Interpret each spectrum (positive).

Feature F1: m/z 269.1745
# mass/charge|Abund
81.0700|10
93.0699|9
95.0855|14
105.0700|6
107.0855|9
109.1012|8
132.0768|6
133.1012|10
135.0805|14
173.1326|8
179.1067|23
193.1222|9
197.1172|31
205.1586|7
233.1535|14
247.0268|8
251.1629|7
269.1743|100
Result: Level 4: C15H25O4+. Retention time: 2.2 min.
Peak formulas, by exact mass: m/z 269.1743 C15H25O4+ (precursor) | m/z 251.1629 C15H23O3+ loss of H2O | m/z 233.1535 C15H21O2+ loss of 2 H2O | m/z 205.1586 C14H21O+ loss of CH2O2 + H2O | m/z 197.1172 C11H17O3+ loss of C4H8O | m/z 193.1222 C12H17O2+ loss of C3H8O2 | m/z 179.1067 C11H15O2+ loss of C4H10O2 | m/z 173.1326 C13H17+ loss of C2H8O4 | m/z 135.0805 C9H11O+ loss of C6H14O3 | m/z 109.1012 C8H13+ loss of C7H12O4 | m/z 107.0855 C8H11+ loss of C7H14O4 | m/z 105.0700 C8H9+ loss of C7H16O4 | m/z 95.0855 C7H11+ loss of C8H14O4 | m/z 93.0699 C7H9+ loss of C8H16O4 | m/z 81.0700 C6H9+ loss of C9H16O4

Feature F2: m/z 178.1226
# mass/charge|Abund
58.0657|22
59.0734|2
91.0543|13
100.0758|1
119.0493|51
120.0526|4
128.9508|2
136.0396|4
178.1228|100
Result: The ion is C11H16NO+. Estimated probability 1.00. Retention time: 1.6 min.
Peak formulas, by exact mass: m/z 178.1228 C11H16NO+ (precursor) | m/z 119.0493 C8H7O+ loss of C3H9N | m/z 91.0543 C7H7+ loss of C4H9NO | m/z 58.0657 C3H8N+ loss of C8H8O
Possible structures for C11H16NO [M]+ (probability): (3-formylphenyl)methyl-trimethylazanium, C[N+](C)(C)Cc1cccc(C=O)c1 (0.34) | (2-formylphenyl)methyl-trimethylazanium, C[N+](C)(C)Cc1ccccc1C=O (0.27) | trimethyl(phenacyl)azanium, C[N+](C)(C)CC(=O)c1ccccc1 (0.16) | (4-formylphenyl)methyl-trimethylazanium, C[N+](C)(C)Cc1ccc(C=O)cc1 (0.04) | none of these (0.19)

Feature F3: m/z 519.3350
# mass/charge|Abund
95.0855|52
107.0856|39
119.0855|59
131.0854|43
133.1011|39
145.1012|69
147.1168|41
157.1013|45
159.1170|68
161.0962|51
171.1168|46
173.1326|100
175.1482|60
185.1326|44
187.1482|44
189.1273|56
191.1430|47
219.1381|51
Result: Ion C30H47O7+, likely [M+H]+ of C30H46O7; structure open. Estimated probability 0.91. Retention time: 3.4 min.
Peak formulas, by exact mass: m/z 219.1381 C14H19O2+ | m/z 191.1430 C13H19O+ | m/z 189.1273 C13H17O+ | m/z 187.1482 C14H19+ | m/z 185.1326 C14H17+ | m/z 175.1482 C13H19+ | m/z 173.1326 C13H17+ | m/z 171.1168 C13H15+ | m/z 161.0962 C11H13O+ | m/z 159.1170 C12H15+ | m/z 157.1013 C12H13+ | m/z 147.1168 C11H15+ | m/z 145.1012 C11H13+ | m/z 131.0854 C10H11+ | m/z 119.0855 C9H11+ | m/z 107.0856 C8H11+ | m/z 95.0855 C7H11+

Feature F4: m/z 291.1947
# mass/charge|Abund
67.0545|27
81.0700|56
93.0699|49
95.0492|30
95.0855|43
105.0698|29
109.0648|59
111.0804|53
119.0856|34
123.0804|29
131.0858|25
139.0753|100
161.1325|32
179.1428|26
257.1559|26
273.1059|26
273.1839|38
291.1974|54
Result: The ion is best explained as C18H27O3+. Retention time: 2.8 min.
Peak formulas, by exact mass: m/z 291.1974 C18H27O3+ (precursor) | m/z 273.1839 C18H25O2+ loss of H2O | m/z 179.1428 C12H19O+ loss of C6H8O2 | m/z 161.1325 C12H17+ loss of C6H10O3 | m/z 139.0753 C8H11O2+ loss of C10H16O | m/z 131.0858 C10H11+ loss of C8H16O3 | m/z 123.0804 C8H11O+ loss of C10H16O2 | m/z 119.0856 C9H11+ loss of C9H16O3 | m/z 111.0804 C7H11O+ loss of C11H16O2 | m/z 109.0648 C7H9O+ loss of C11H18O2 | m/z 105.0698 C8H9+ loss of C10H18O3 | m/z 95.0855 C7H11+ loss of C11H16O3 | m/z 95.0492 C6H7O+ loss of C12H20O2 | m/z 93.0699 C7H9+ loss of C11H18O3 | m/z 81.0700 C6H9+ | m/z 67.0545 C5H7+

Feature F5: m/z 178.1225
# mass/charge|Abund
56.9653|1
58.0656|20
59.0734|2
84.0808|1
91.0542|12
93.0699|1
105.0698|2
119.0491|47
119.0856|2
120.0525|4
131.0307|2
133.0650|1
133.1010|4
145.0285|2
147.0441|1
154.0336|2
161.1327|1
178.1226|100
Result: The ion is C11H16NO+. Estimated probability 1.00. Retention time: 2.0 min.
Peak formulas, by exact mass: m/z 178.1226 C11H16NO+ (precursor) | m/z 119.0856 C9H11+ loss of C2H5NO | m/z 119.0491 C8H7O+ loss of C3H9N | m/z 105.0698 C8H9+ loss of C3H7NO | m/z 91.0542 C7H7+ loss of C4H9NO | m/z 58.0656 C3H8N+ loss of C8H8O
Possible structures for C11H16NO [M]+ (probability): (2-formylphenyl)methyl-trimethylazanium, C[N+](C)(C)Cc1ccccc1C=O (0.16) | trimethyl(phenacyl)azanium, C[N+](C)(C)CC(=O)c1ccccc1 (0.09) | (3-formylphenyl)methyl-trimethylazanium, C[N+](C)(C)Cc1cccc(C=O)c1 (0.06) | none of these (0.69)

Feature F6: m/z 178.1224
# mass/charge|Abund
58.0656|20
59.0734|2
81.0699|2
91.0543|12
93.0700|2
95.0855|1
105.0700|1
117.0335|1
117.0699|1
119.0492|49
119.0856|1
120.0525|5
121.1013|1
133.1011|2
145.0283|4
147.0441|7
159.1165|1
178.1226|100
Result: The ion is C11H16NO+. Estimated probability 1.00. Retention time: 3.6 min.
Peak formulas, by exact mass: m/z 178.1226 C11H16NO+ (precursor) | m/z 119.0492 C8H7O+ loss of C3H9N | m/z 91.0543 C7H7+ loss of C4H9NO | m/z 58.0656 C3H8N+ loss of C8H8O
Possible structures for C11H16NO [M]+ (probability): (2-formylphenyl)methyl-trimethylazanium, C[N+](C)(C)Cc1ccccc1C=O (0.16) | trimethyl(phenacyl)azanium, C[N+](C)(C)CC(=O)c1ccccc1 (0.09) | (3-formylphenyl)methyl-trimethylazanium, C[N+](C)(C)Cc1cccc(C=O)c1 (0.06) | none of these (0.69)

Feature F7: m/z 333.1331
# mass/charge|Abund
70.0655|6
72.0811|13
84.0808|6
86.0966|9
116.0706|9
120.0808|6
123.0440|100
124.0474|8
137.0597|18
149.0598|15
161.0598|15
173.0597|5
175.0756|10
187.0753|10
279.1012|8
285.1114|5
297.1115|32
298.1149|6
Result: Ion C18H21O6+, likely [M+H]+ of C18H20O6; structure open. Estimated probability 0.98. Retention time: 2.0 min.
Peak formulas, by exact mass: m/z 297.1115 C18H17O4+ loss of 2 H2O | m/z 285.1114 C17H17O4+ loss of CH4O2 | m/z 279.1012 C18H15O3+ loss of 3 H2O | m/z 187.0753 C12H11O2+ loss of C6H10O4 | m/z 175.0756 C11H11O2+ loss of C7H10O4 | m/z 173.0597 C11H9O2+ loss of C7H12O4 | m/z 161.0598 C10H9O2+ loss of C8H12O4 | m/z 149.0598 C9H9O2+ loss of C9H12O4 | m/z 137.0597 C8H9O2+ loss of C10H12O4 | m/z 123.0440 C7H7O2+

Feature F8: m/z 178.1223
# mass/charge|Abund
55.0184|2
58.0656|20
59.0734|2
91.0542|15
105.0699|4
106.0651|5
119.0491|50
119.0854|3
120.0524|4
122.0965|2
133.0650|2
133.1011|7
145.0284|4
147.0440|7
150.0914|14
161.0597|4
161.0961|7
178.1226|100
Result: The ion is C11H16NO+. Estimated probability 0.96. Retention time: 2.7 min.
Peak formulas, by exact mass: m/z 178.1226 C11H16NO+ (precursor) | m/z 161.0961 C11H13O+ loss of NH3 | m/z 150.0914 C9H12NO+ loss of C2H4 | m/z 133.0650 C9H9O+ loss of C2H7N | m/z 122.0965 C8H12N+ loss of C3H4O | m/z 119.0854 C9H11+ loss of C2H5NO | m/z 119.0491 C8H7O+ loss of C3H9N | m/z 106.0651 C7H8N+ loss of C4H8O | m/z 105.0699 C8H9+ loss of C3H7NO | m/z 91.0542 C7H7+ loss of C4H9NO | m/z 58.0656 C3H8N+ loss of C8H8O

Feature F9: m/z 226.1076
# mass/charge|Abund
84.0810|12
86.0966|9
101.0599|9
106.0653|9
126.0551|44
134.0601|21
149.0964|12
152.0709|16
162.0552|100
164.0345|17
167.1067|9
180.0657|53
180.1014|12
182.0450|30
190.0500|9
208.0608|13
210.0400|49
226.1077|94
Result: Ion C11H16NO4+, likely [M+H]+ of C11H15NO4; structure open. Estimated probability 0.91. Retention time: 1.6 min.
Peak formulas, by exact mass: m/z 226.1077 C11H16NO4+ (precursor) | m/z 182.0450 C8H8NO4+ loss of C3H8 | m/z 180.1014 C10H14NO2+ loss of CH2O2 | m/z 180.0657 C9H10NO3+ loss of C2H6O | m/z 167.1067 C10H15O2+ loss of CHNO2 | m/z 164.0345 C8H6NO3+ loss of C3H10O | m/z 162.0552 C9H8NO2+ loss of C2H8O2 | m/z 152.0709 C8H10NO2+ loss of C3H6O2 | m/z 149.0964 C10H13O+ loss of CH3NO3 | m/z 134.0601 C8H8NO+ loss of C3H8O3 | m/z 126.0551 C6H8NO2+ loss of C5H8O2 | m/z 106.0653 C7H8N+ loss of C4H8O4 | m/z 101.0599 C5H9O2+ loss of C6H7NO2 | m/z 86.0966 C5H12N+ loss of C6H4O4 | m/z 84.0810 C5H10N+ loss of C6H6O4

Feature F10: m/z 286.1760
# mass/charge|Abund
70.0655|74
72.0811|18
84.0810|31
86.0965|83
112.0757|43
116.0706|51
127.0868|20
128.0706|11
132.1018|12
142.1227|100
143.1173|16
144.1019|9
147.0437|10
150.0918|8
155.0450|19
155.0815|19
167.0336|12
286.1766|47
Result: Ion C13H24N3O4+, likely [M+H]+ of C13H23N3O4; structure open. Estimated probability 0.95. Retention time: 1.5 min.
Peak formulas, by exact mass: m/z 286.1766 C13H24N3O4+ (precursor) | m/z 155.0815 C7H11N2O2+ loss of C6H13NO2 | m/z 155.0450 C6H7N2O3+ loss of C7H17NO | m/z 150.0918 C9H12NO+ loss of C4H12N2O3 | m/z 147.0437 C9H7O2+ loss of C4H17N3O2 | m/z 144.1019 C7H14NO2+ loss of C6H10N2O2 | m/z 143.1173 C7H15N2O+ loss of C6H9NO3 | m/z 142.1227 C8H16NO+ loss of C5H8N2O3 | m/z 132.1018 C6H14NO2+ loss of C7H10N2O2 | m/z 128.0706 C6H10NO2+ loss of C7H14N2O2 | m/z 127.0868 C6H11N2O+ loss of C7H13NO3 | m/z 116.0706 C5H10NO2+ loss of C8H14N2O2 | m/z 112.0757 C6H10NO+ loss of C7H14N2O3 | m/z 86.0965 C5H12N+ | m/z 84.0810 C5H10N+ | m/z 72.0811 C4H10N+ | m/z 70.0655 C4H8N+
Possible structures for C13H23N3O4 [M+H]+ (probability): Gly-Ile-Pro, CCC(C)C(NC(=O)CN)C(=O)N1CCCC1C(=O)O (0.39) | none of these (0.61)

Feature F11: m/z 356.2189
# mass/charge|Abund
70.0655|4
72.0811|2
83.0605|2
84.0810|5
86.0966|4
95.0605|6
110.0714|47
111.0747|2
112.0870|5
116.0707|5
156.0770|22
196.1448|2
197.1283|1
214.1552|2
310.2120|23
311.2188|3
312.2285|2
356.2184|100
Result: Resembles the [M+H]+ spectrum of C10:0 N-Acyl Histidine (CCCCCCCCCC(=O)NC(Cc1c[nH]cn1)C(=O)O, m/z 310.2125); the precursor differs by +CH2O2. Formula C17H29N3O5, [M+H]+. The scaffold is a hypothesis. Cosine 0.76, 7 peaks. Retention time: 1.7 min.
Peak formulas, by exact mass: m/z 356.2184 C17H30N3O5+ (precursor) | m/z 310.2120 C16H28N3O3+ loss of CH2O2 | m/z 156.0770 C6H10N3O2+ | m/z 110.0714 C5H8N3+ | m/z 95.0605 C5H7N2+ | m/z 83.0605 C4H7N2+

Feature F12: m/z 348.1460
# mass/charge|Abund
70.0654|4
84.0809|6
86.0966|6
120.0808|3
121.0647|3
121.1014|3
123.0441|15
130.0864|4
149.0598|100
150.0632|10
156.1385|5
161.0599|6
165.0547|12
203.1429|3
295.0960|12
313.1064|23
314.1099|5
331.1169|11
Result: Ion C18H22NO6+, likely [M+NH4]+ of C18H18O6; structure open. Estimated probability 0.98. Retention time: 2.5 min.
Peak formulas, by exact mass: m/z 331.1169 C18H19O6+ loss of NH3 | m/z 313.1064 C18H17O5+ loss of H2O + NH3 | m/z 295.0960 C18H15O4+ loss of 2 H2O + NH3 | m/z 165.0547 C9H9O3+ loss of C9H13NO3 | m/z 161.0599 C10H9O2+ loss of C8H13NO4 | m/z 149.0598 C9H9O2+ loss of C9H13NO4 | m/z 123.0441 C7H7O2+

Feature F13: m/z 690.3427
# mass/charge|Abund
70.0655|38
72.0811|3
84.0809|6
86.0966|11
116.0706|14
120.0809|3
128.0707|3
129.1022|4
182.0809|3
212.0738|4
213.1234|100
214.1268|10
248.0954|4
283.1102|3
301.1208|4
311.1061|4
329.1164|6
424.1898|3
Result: The ion is C30H52N5O11S+. Estimated probability 0.91. Retention time: 2.4 min.
Peak formulas, by exact mass: m/z 213.1234 C10H17N2O3+ | m/z 212.0738 C10H14NO2S+ | m/z 116.0706 C5H10NO2+ | m/z 86.0966 C5H12N+ | m/z 84.0809 C5H10N+ | m/z 70.0655 C4H8N+

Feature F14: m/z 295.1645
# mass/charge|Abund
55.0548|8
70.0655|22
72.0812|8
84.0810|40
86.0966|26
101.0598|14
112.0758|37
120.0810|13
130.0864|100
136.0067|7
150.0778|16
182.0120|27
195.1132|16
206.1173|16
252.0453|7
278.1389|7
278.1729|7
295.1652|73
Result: Ion C15H23N2O4+, likely [M+H]+ of C15H22N2O4; structure open. Estimated probability 0.86. Retention time: 1.6 min.
Peak formulas, by exact mass: m/z 295.1652 C15H23N2O4+ (precursor) | m/z 278.1389 C15H20NO4+ loss of NH3 | m/z 206.1173 C12H16NO2+ loss of C3H7NO2 | m/z 195.1132 C10H15N2O2+ loss of C5H8O2 | m/z 150.0778 C8H10N2O+• | m/z 130.0864 C6H12NO2+ loss of C9H11NO2 | m/z 120.0810 C8H10N+ loss of C7H13NO4 | m/z 112.0758 C6H10NO+ loss of C9H13NO3 | m/z 101.0598 C5H9O2+ loss of C10H14N2O2 | m/z 86.0966 C5H12N+ | m/z 84.0810 C5H10N+ | m/z 72.0812 C4H10N+ | m/z 70.0655 C4H8N+ | m/z 55.0548 C4H7+

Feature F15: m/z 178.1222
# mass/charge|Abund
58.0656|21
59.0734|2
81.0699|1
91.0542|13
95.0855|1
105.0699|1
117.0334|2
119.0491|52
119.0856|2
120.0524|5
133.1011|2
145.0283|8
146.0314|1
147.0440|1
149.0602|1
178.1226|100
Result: The ion is C11H16NO+. Estimated probability 1.00. Retention time: 3.0 min.
Peak formulas, by exact mass: m/z 178.1226 C11H16NO+ (precursor) | m/z 119.0856 C9H11+ loss of C2H5NO | m/z 119.0491 C8H7O+ loss of C3H9N | m/z 91.0542 C7H7+ loss of C4H9NO | m/z 58.0656 C3H8N+ loss of C8H8O
Possible structures for C11H16NO [M]+ (probability): (2-formylphenyl)methyl-trimethylazanium, C[N+](C)(C)Cc1ccccc1C=O (0.16) | trimethyl(phenacyl)azanium, C[N+](C)(C)CC(=O)c1ccccc1 (0.09) | (3-formylphenyl)methyl-trimethylazanium, C[N+](C)(C)Cc1cccc(C=O)c1 (0.06) | none of these (0.69)

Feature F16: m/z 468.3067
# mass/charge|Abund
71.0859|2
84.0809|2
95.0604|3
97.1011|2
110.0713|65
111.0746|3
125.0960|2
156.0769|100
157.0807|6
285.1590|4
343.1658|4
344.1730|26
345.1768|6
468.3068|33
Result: Ion C24H42N3O6+, likely [M+H]+ of C24H41N3O6; structure open. Estimated probability 0.94. Retention time: 3.0 min.
Peak formulas, by exact mass: m/z 468.3068 C24H42N3O6+ (precursor) | m/z 156.0769 C6H10N3O2+ | m/z 110.0713 C5H8N3+

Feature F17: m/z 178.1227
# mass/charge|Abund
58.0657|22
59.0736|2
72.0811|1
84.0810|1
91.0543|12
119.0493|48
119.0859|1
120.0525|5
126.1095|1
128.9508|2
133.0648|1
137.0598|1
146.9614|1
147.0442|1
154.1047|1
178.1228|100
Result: The ion is C11H16NO+. Estimated probability 1.00. Retention time: 1.7 min.
Peak formulas, by exact mass: m/z 178.1228 C11H16NO+ (precursor) | m/z 119.0493 C8H7O+ loss of C3H9N | m/z 91.0543 C7H7+ loss of C4H9NO | m/z 58.0657 C3H8N+ loss of C8H8O
Possible structures for C11H16NO [M]+ (probability): (3-formylphenyl)methyl-trimethylazanium, C[N+](C)(C)Cc1cccc(C=O)c1 (0.34) | (2-formylphenyl)methyl-trimethylazanium, C[N+](C)(C)Cc1ccccc1C=O (0.27) | trimethyl(phenacyl)azanium, C[N+](C)(C)CC(=O)c1ccccc1 (0.16) | (4-formylphenyl)methyl-trimethylazanium, C[N+](C)(C)Cc1ccc(C=O)cc1 (0.04) | none of these (0.19)

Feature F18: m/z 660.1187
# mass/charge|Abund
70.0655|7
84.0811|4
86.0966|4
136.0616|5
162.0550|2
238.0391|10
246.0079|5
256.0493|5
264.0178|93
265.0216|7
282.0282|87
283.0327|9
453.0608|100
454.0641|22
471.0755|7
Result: Not annotated. Retention time: 1.6 min.

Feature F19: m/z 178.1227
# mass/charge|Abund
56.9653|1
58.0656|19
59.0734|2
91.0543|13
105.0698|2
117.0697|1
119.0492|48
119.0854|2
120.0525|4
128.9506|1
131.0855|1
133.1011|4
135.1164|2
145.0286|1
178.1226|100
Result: The ion is C11H16NO+. Estimated probability 1.00. Retention time: 2.2 min.
Peak formulas, by exact mass: m/z 178.1226 C11H16NO+ (precursor) | m/z 135.1164 C10H15+ loss of HNCO | m/z 119.0492 C8H7O+ loss of C3H9N | m/z 91.0543 C7H7+ loss of C4H9NO | m/z 58.0656 C3H8N+ loss of C8H8O
Possible structures for C11H16NO [M]+ (probability): (3-formylphenyl)methyl-trimethylazanium, C[N+](C)(C)Cc1cccc(C=O)c1 (0.34) | (2-formylphenyl)methyl-trimethylazanium, C[N+](C)(C)Cc1ccccc1C=O (0.27) | trimethyl(phenacyl)azanium, C[N+](C)(C)CC(=O)c1ccccc1 (0.16) | (4-formylphenyl)methyl-trimethylazanium, C[N+](C)(C)Cc1ccc(C=O)cc1 (0.04) | none of these (0.19)

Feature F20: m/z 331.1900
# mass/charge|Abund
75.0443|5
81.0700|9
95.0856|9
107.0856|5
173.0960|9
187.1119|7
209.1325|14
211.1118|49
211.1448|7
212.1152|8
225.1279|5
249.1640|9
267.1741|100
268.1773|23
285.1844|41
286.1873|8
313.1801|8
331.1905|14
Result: The ion is C20H27O4+. Estimated probability 1.00. Retention time: 3.4 min.
Peak formulas, by exact mass: m/z 331.1905 C20H27O4+ (precursor) | m/z 313.1801 C20H25O3+ loss of H2O | m/z 285.1844 C19H25O2+ loss of CH2O2 | m/z 267.1741 C19H23O+ loss of CH2O2 + H2O | m/z 249.1640 C19H21+ loss of CH6O4 | m/z 225.1279 C16H17O+ loss of C4H10O3 | m/z 211.1118 C15H15O+ loss of C5H12O3 | m/z 209.1325 C16H17+ loss of C4H10O4 | m/z 187.1119 C13H15O+ loss of C7H12O3 | m/z 173.0960 C12H13O+ loss of C8H14O3 | m/z 107.0856 C8H11+ | m/z 95.0856 C7H11+ | m/z 81.0700 C6H9+ | m/z 75.0443 C3H7O2+

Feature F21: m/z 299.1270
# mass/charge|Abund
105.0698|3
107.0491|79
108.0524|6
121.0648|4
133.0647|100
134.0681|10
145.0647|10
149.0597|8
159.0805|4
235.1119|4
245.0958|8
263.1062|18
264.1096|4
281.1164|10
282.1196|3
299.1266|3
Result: [M+H]+, C18H18O4, c1ccc(O)cc1CC1COC(=O)C1Cc1cccc(O)c1, Enterolactone [level 2]. Retention time: 3.1 min.
Peak formulas, by exact mass: m/z 299.1266 C18H19O4+ (precursor) | m/z 281.1164 C18H17O3+ loss of H2O | m/z 263.1062 C18H15O2+ loss of 2 H2O | m/z 245.0958 C18H13O+ loss of 3 H2O | m/z 235.1119 C17H15O+ loss of CH2O2 + H2O | m/z 159.0805 C11H11O+ loss of C7H8O3 | m/z 149.0597 C9H9O2+ loss of C9H10O2 | m/z 145.0647 C10H9O+ loss of C8H10O3 | m/z 133.0647 C9H9O+ loss of C9H10O3 | m/z 121.0648 C8H9O+ loss of C10H10O3 | m/z 107.0491 C7H7O+ (piece *Cc1cccc(O)c1) | m/z 105.0698 C8H9+ loss of C10H10O4

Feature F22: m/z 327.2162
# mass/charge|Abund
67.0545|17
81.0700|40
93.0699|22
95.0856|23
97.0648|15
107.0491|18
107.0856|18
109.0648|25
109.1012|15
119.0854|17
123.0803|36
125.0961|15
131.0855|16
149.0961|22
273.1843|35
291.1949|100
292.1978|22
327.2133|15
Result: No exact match. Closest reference: FA 18:2;O3 ([M+H-H2O]+ 311.2217), shifted by +15.9949 (+O). That gives C18H31O5+. The formula is firmer than the structure. Retention time: 3.1 min.
Peak formulas, by exact mass: m/z 327.2133 C18H31O5+ (precursor) | m/z 291.1949 C18H27O3+ loss of 2 H2O | m/z 273.1843 C18H25O2+ loss of 3 H2O | m/z 149.0961 C10H13O+ loss of C8H18O4 | m/z 131.0855 C10H11+ loss of C8H20O5 | m/z 125.0961 C8H13O+ | m/z 123.0803 C8H11O+ | m/z 119.0854 C9H11+ | m/z 109.1012 C8H13+ | m/z 109.0648 C7H9O+ | m/z 107.0856 C8H11+ | m/z 107.0491 C7H7O+ | m/z 97.0648 C6H9O+ | m/z 95.0856 C7H11+ | m/z 93.0699 C7H9+ | m/z 81.0700 C6H9+ | m/z 67.0545 C5H7+

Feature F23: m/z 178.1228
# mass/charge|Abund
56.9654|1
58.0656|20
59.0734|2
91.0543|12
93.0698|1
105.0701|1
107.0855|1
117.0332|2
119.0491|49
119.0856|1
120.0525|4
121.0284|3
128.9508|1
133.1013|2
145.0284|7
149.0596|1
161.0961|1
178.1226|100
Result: The ion is C11H16NO+. Estimated probability 1.00. Retention time: 2.5 min.
Peak formulas, by exact mass: m/z 178.1226 C11H16NO+ (precursor) | m/z 119.0491 C8H7O+ loss of C3H9N | m/z 91.0543 C7H7+ loss of C4H9NO | m/z 58.0656 C3H8N+ loss of C8H8O
Possible structures for C11H16NO [M]+ (probability): (2-formylphenyl)methyl-trimethylazanium, C[N+](C)(C)Cc1ccccc1C=O (0.16) | trimethyl(phenacyl)azanium, C[N+](C)(C)CC(=O)c1ccccc1 (0.09) | (3-formylphenyl)methyl-trimethylazanium, C[N+](C)(C)Cc1cccc(C=O)c1 (0.06) | none of these (0.69)

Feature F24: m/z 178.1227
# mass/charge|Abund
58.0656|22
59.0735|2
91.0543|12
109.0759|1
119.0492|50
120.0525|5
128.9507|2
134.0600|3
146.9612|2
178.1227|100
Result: The ion is C11H16NO+. Estimated probability 1.00. Retention time: 1.4 min.
Peak formulas, by exact mass: m/z 178.1227 C11H16NO+ (precursor) | m/z 134.0600 C8H8NO+ loss of C3H8 | m/z 119.0492 C8H7O+ loss of C3H9N | m/z 91.0543 C7H7+ loss of C4H9NO | m/z 58.0656 C3H8N+ loss of C8H8O
Possible structures for C11H16NO [M]+ (probability): (3-formylphenyl)methyl-trimethylazanium, C[N+](C)(C)Cc1cccc(C=O)c1 (0.34) | (2-formylphenyl)methyl-trimethylazanium, C[N+](C)(C)Cc1ccccc1C=O (0.27) | trimethyl(phenacyl)azanium, C[N+](C)(C)CC(=O)c1ccccc1 (0.16) | (4-formylphenyl)methyl-trimethylazanium, C[N+](C)(C)Cc1ccc(C=O)cc1 (0.04) | none of these (0.19)

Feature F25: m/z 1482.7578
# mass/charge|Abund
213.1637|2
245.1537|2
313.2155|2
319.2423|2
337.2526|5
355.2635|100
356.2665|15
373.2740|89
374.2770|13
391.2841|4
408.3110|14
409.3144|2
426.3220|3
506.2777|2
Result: No confident match or formula. Retention time: 3.7 min.

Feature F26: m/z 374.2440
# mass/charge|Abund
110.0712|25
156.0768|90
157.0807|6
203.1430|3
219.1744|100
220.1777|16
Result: Ion C21H32N3O3+, likely [M+H]+ of C21H31N3O3; structure open. Estimated probability 0.98. Retention time: 2.9 min.
Peak formulas, by exact mass: m/z 219.1744 C15H23O+ loss of C6H9N3O2 | m/z 156.0768 C6H10N3O2+ | m/z 110.0712 C5H8N3+
Possible structures for C21H31N3O3 [M+H]+ (probability): CC(C)(C)c1cc(CNC(Cc2cnc[nH]2)C(=O)O)cc(C(C)(C)C)c1O (in silico) (0.20) | none of these (0.80)

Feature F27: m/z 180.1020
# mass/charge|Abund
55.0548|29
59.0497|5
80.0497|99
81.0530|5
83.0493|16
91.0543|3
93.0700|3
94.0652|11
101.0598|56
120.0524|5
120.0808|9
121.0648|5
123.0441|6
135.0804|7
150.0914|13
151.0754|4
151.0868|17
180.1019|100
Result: The ion is C10H14NO2+. Estimated probability 0.99. Retention time: 1.9 min.
Peak formulas, by exact mass: m/z 180.1019 C10H14NO2+ (precursor) | m/z 151.0754 C9H11O2+ loss of CH3N | m/z 150.0914 C9H12NO+ loss of CH2O | m/z 135.0804 C9H11O+ loss of CH3NO | m/z 123.0441 C7H7O2+ loss of C3H7N | m/z 121.0648 C8H9O+ loss of C2H5NO | m/z 120.0808 C8H10N+ loss of C2H4O2 | m/z 101.0598 C5H9O2+ loss of C5H5N | m/z 94.0652 C6H8N+ loss of C4H6O2 | m/z 83.0493 C5H7O+ loss of C5H7NO | m/z 80.0497 C5H6N+ loss of C5H8O2 | m/z 59.0497 C3H7O+ loss of C7H7NO | m/z 55.0548 C4H7+ loss of C6H7NO2
Possible structures for C10H14NO2 [M]+ (probability): carboxybutylpyridinium, O=C(O)CCCC[n+]1ccccc1 (0.16) | none of these (0.84)

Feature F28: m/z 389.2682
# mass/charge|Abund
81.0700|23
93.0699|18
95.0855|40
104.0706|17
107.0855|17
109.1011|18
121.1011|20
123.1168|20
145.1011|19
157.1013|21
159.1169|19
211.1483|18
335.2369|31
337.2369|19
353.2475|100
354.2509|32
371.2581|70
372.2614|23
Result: The ion is C24H37O4+. Class: Steroids and steroid derivatives. Estimated probability 1.00. Retention time: 3.4 min.
Peak formulas, by exact mass: m/z 371.2581 C24H35O3+ loss of H2O | m/z 353.2475 C24H33O2+ loss of 2 H2O | m/z 337.2369 C20H33O4+ loss of C4H4 | m/z 335.2369 C24H31O+ loss of 3 H2O | m/z 211.1483 C16H19+ loss of C8H18O4 | m/z 159.1169 C12H15+ | m/z 157.1013 C12H13+ | m/z 145.1011 C11H13+ | m/z 123.1168 C9H15+ | m/z 109.1011 C8H13+ | m/z 107.0855 C8H11+ | m/z 95.0855 C7H11+ | m/z 93.0699 C7H9+ | m/z 81.0700 C6H9+

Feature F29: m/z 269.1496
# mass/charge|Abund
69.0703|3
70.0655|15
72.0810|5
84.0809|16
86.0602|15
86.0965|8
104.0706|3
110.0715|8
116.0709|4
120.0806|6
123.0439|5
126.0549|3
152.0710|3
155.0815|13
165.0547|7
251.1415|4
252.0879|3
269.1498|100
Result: The ion is C13H21N2O4+. Another ion of the same compound would help confirm this. Estimated probability 0.96. Retention time: 1.4 min.
Peak formulas, by exact mass: m/z 269.1498 C13H21N2O4+ (precursor) | m/z 165.0547 C9H9O3+ loss of C4H12N2O | m/z 155.0815 C7H11N2O2+ loss of C6H10O2 | m/z 152.0710 C8H10NO2+ loss of C5H11NO2 | m/z 126.0549 C6H8NO2+ loss of C7H13NO2 | m/z 123.0439 C7H7O2+ loss of C6H14N2O2 | m/z 120.0806 C8H10N+ loss of C5H11NO4 | m/z 116.0709 C5H10NO2+ loss of C8H11NO2 | m/z 104.0706 C4H10NO2+ loss of C9H11NO2 | m/z 86.0965 C5H12N+ loss of C8H9NO4 | m/z 86.0602 C4H8NO+ loss of C9H13NO3 | m/z 84.0809 C5H10N+ loss of C8H11NO4 | m/z 72.0810 C4H10N+ loss of C9H11NO4 | m/z 70.0655 C4H8N+ loss of C9H13NO4 | m/z 69.0703 C5H9+

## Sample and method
Sample origin: Mus musculus
Instrument: Q Exactive
Study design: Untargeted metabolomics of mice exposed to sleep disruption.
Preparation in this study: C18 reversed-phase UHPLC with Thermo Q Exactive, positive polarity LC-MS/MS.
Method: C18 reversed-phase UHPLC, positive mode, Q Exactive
Strain: C57BL/6N
Treatment: sleep disruption (group not specified)
Project: ONR MouseStudy
Repository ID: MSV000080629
